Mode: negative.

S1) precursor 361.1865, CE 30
strong (>30%): 59.0137 [C2H3O2-]
medium (5-30%): 224.9674 113.0616 [C6H9O2-] 73.0293 [C3H5O2-]
Result: The ion is C17H29O8-. (p = 1.00). RT = 19.3 min

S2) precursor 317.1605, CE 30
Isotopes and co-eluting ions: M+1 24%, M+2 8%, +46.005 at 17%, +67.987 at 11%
strong (>30%): 317.1605 [precursor] 99.0453 [C5H7O2-] 59.0138 [C2H3O2-]
medium (5-30%): 235.9731 113.0614 [C6H9O2-] 87.0091 [C3H3O3-] 73.0295 [C3H5O2-] 57.0346 [C3H5O-] 53.0565
Result: Ion formula probably C15H25O7-. (p = 0.84). RT = 19.4 min

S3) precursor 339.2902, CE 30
strong (>30%): 339.2895 [precursor]
medium (5-30%): 272.2354 97.0345 67.9867 59.0140 [C2H3O2-]
Result: The ion is C21H39O3-. (p = 0.96). RT = 19.3 min

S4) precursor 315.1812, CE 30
strong (>30%): 87.0087 [C3H3O3-] 59.0138 [C2H3O2-]
medium (5-30%): 91.0221 90.0134 70.9691
Result: The ion is C16H27O6-. (p = 0.92). RT = 19.4 min

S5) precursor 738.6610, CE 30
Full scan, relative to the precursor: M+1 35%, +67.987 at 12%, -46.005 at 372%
strong (>30%): 678.6416 [C43H84NO4-]
medium (5-30%): 436.4214 236.8992 176.8192 80.8936
Result: The ion is C45H88NO6-. Class: Sphingolipids. (p = 0.98). RT = 19.4 min

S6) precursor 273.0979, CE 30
strong (>30%): 273.1001 [precursor] 213.0775 [C10H13O5-] 97.0660 [C6H9O-] 87.0089 [C3H3O3-] 59.0139 [C2H3O2-]
medium (5-30%): 269.2193 240.8662 204.0357 193.1063
Result: The ion is C12H17O7-. (p = 0.98). RT = 19.4 min

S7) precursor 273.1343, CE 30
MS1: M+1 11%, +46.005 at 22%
strong (>30%): 273.1354 [precursor] 213.0778 [C10H13O5-] 87.0453 [C4H7O2-] 59.0138 [C2H3O2-]
medium (5-30%): 169.0867 [C9H13O3-] 140.8928 87.0086 [C3H3O3-]
Result: The ion is C13H21O6-. (p = 1.00). RT = 19.4 min

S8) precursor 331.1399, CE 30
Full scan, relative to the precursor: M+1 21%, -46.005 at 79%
strong (>30%): 59.0138 [C2H3O2-]
medium (5-30%): 271.1169 206.1570 87.0089 [C3H3O3-]
Result: The ion is C15H23O8-. (p = 0.99). RT = 19.5 min

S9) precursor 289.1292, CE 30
strong (>30%): 59.0138 [C2H3O2-]
medium (5-30%): 289.1319 [precursor] 228.9757 204.9756 60.0172
weak (<5%): 203.9714 99.0457 97.0659 [C6H9O-] 83.9322 79.9235 61.9884 57.0346 [C3H5O-]
Result: The ion is C13H21O7-. Another ion of the same compound would help confirm this. (p = 0.97). RT = 19.5 min

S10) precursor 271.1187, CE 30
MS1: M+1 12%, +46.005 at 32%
strong (>30%): 271.1187 [precursor] 183.1024 [C10H15O3-] 87.0087 [C3H3O3-] 59.0137 [C2H3O2-]
medium (5-30%): 227.1315 157.8077 136.1157
Result: The ion is C13H19O6-. (p = 0.99). RT = 19.5 min

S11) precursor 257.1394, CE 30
strong (>30%): 257.1407 [precursor] 97.0659 [C6H9O-] 87.0089 [C3H3O3-]
medium (5-30%): 197.0831 173.0456 [C7H9O5-] 153.0926 [C9H13O2-] 107.0763
Result: The ion is C13H21O5-. (p = 0.97). RT = 19.5 min

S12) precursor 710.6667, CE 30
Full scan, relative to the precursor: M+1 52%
strong (>30%): 650.6459 [C42H84NO3-]
medium (5-30%): 651.6494 618.6202 [C41H80NO2-] 602.6261 [C41H80NO-] 406.4053 [C27H52NO-]
weak (<5%): 710.6647 [precursor] 619.6224 603.6273 422.3991 407.4119 381.3740 [C25H49O2-] 380.3894 363.3634 [C25H47O-] 286.2753 225.2222
Result: The ion is C44H88NO5-. Class: Sphingolipids. (p = 1.00). RT = 19.4 min

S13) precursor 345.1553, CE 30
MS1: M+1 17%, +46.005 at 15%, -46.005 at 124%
strong (>30%): 345.1567 [precursor] 59.0137 [C2H3O2-]
medium (5-30%): 238.0240 136.9885 113.0613 [C6H9O2-] 99.0454 [C5H7O2-] 97.0659 [C6H9O-] 87.0091 [C3H3O3-]
Result: The ion is C16H25O8-. (p = 0.97). RT = 19.4 min

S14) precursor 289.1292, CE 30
strong (>30%): 59.0138 [C2H3O2-]
medium (5-30%): 289.1296 [precursor] 229.9822 228.9759 204.9754 186.9620 60.0170
weak (<5%): 241.2068 121.8983 87.0090 [C3H3O3-] 61.9885
Result: The ion is C13H21O7-. Another ion of the same compound would help confirm this. (p = 0.94). RT = 19.4 min

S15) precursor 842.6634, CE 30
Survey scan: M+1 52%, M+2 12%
strong (>30%): 381.3745 [C25H49O2-] 281.2488 [C18H33O2-] 267.2331 [C17H31O2-]
medium (5-30%): 842.6616 [precursor] 395.3901 [C26H51O2-] 382.3823 295.2660 282.2520 148.9527 [C2NO5P-•]
weak (<5%): 578.4167 499.9066 495.1295 140.0122 [C2H7NO4P-]
Result: Fragments are those of a phosphatidylethanolamine. Mass fits PE 18:1_25:0, C48H94NO8P, as [M-H]-. Double-bond positions are not determined. RT = 19.4 min

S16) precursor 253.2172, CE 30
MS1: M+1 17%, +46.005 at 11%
strong (>30%): 253.2165 [precursor] 209.1547 [C13H21O2-]
medium (5-30%): 90.0665 55.0360
Result: The ion is C16H29O2-. May be an in-source fragment. (p = 1.00). RT = 19.4 min

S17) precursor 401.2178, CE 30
strong (>30%): 59.0138 [C2H3O2-]
medium (5-30%): 123.9433 97.0664 [C6H9O-] 87.0086 [C3H3O3-]
Result: The ion is C20H33O8-. (p = 1.00). RT = 19.4 min

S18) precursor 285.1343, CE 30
strong (>30%): 121.0299 [C7H5O2-] 59.0138 [C2H3O2-]
medium (5-30%): 189.7831
Result: The ion is C14H21O6-. (p = 0.92). RT = 19.4 min

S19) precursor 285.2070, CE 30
strong (>30%): 285.2074 [precursor] 121.0298 [C7H5O2-] 59.0137 [C2H3O2-]
medium (5-30%): 203.0320 199.9708 87.0090 [C3H3O3-] 77.0766
Result: The ion is C16H29O4-. (p = 1.00). RT = 19.4 min

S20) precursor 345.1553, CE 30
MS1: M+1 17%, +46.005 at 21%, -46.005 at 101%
strong (>30%): 59.0139 [C2H3O2-]
medium (5-30%): 345.1549 [precursor] 215.2589 113.0609 [C6H9O2-] 87.0087 [C3H3O3-]
Result: The ion is C16H25O8-. (p = 0.97). RT = 19.3 min

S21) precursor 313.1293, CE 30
strong (>30%): 91.0224 87.0089 [C3H3O3-] 59.0139 [C2H3O2-]
medium (5-30%): 187.1089 91.0158 66.0414
Result: The ion is C15H21O7-. Another ion of the same compound would help confirm this. (p = 0.95). RT = 19.4 min

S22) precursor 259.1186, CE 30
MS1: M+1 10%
strong (>30%): 259.1195 [precursor] 121.0299 [C7H5O2-] 87.0086 [C3H3O3-] 59.0139 [C2H3O2-]
medium (5-30%): 193.1882 166.1727 143.0723 [C7H11O3-] 99.0453 [C5H7O2-]
Result: The ion is C12H19O6-. (p = 0.99). RT = 19.5 min

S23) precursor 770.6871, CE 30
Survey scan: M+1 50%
strong (>30%): 710.6671 [C44H88NO5-]
medium (5-30%): 711.6654 438.3957 [C27H52NO3-] 426.3949 [C26H52NO3-] 383.3537 [C24H47O3-]
weak (<5%): 496.1247 382.3694 337.3498 300.3069 295.2645 [C19H35O2-]
Result: [M+CH3COO]- of Cer 44:0;O4, C44H89NO5. (p = 1.00). RT = 19.4 min

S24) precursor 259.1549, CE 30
strong (>30%): 259.1537 [precursor] 99.0451 [C5H7O2-] 87.0086 [C3H3O3-] 73.0293 [C3H5O2-] 59.0138 [C2H3O2-]
medium (5-30%): 72.0893 63.0656 57.0344 [C3H5O-]
Result: The ion is C13H23O5-. (p = 1.00). RT = 19.3 min

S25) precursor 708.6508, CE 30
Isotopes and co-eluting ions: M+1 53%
strong (>30%): 648.6282 [C42H82NO3-] 281.2501
medium (5-30%): 649.6440 396.3845 [C25H50NO2-] 267.9234 247.1676
Result: Ion C44H86NO5-, likely [M+CH3COO]- of C42H83NO3; structure open. Class: Sphingolipids. (p = 0.97). RT = 19.3 min

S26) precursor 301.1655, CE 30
strong (>30%): 121.0297 [C7H5O2-] 59.0139 [C2H3O2-]
medium (5-30%): 192.8902 99.0453 [C5H7O2-] 87.0453 [C4H7O2-] 87.0091 [C3H3O3-]
Result: The ion is C15H25O6-. (p = 0.99). RT = 19.4 min

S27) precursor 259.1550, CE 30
strong (>30%): 259.1553 [precursor] 121.0300 [C7H5O2-] 87.0086 [C3H3O3-] 59.0140 [C2H3O2-]
medium (5-30%): 252.9864 201.1186 146.8835 111.0810 [C7H11O-] 99.0449 [C5H7O2-] 57.0348 [C3H5O-]
Result: The ion is C13H23O5-. (p = 1.00). RT = 19.4 min

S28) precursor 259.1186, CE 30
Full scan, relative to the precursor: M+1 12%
strong (>30%): 259.1191 [precursor] 143.0714 [C7H11O3-] 121.0296 [C7H5O2-] 87.0084 [C3H3O3-] 59.0138 [C2H3O2-]
medium (5-30%): 111.0821 [C7H11O-] 87.0029
Result: The ion is C12H19O6-. (p = 0.99). RT = 19.4 min

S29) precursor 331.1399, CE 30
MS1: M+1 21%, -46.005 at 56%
strong (>30%): 59.0138 [C2H3O2-]
medium (5-30%): 271.1182 [C13H19O6-] 108.9306 87.0087 [C3H3O3-] 67.0258
Result: The ion is C15H23O8-. (p = 0.99). RT = 19.4 min

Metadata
Species: Caenorhabditis elegans
Instrument: Thermo Orbitrap ID-X Tribrid
Sample metadata: genotype: wild type; time: day 1 adult; medium: NGM plates with OP50, 51 mM NaCl; method: negative mode lipidomics, C18; material: whole worms (day 1 adults); sample source: C.Elegans tissue
Data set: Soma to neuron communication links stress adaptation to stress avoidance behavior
